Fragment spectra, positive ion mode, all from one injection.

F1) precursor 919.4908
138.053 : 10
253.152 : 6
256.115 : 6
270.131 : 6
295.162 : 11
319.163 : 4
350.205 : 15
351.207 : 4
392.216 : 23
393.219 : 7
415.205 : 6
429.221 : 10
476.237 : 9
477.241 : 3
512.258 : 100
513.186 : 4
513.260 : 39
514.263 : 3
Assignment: Not annotated. Retention 96 s.

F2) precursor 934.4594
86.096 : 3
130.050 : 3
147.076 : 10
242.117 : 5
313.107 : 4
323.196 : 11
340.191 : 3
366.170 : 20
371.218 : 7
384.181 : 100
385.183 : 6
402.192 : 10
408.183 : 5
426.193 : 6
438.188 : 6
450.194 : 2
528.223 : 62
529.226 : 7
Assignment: Unknown. Retention 99 s.

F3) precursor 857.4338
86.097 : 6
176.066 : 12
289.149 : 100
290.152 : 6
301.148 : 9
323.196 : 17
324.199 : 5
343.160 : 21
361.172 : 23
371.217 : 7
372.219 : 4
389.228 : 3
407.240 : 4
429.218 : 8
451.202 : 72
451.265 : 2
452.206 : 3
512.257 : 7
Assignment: Unknown. Retention 102 s.

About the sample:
Organism: Homo sapiens
MS platform: Q Exactive
Study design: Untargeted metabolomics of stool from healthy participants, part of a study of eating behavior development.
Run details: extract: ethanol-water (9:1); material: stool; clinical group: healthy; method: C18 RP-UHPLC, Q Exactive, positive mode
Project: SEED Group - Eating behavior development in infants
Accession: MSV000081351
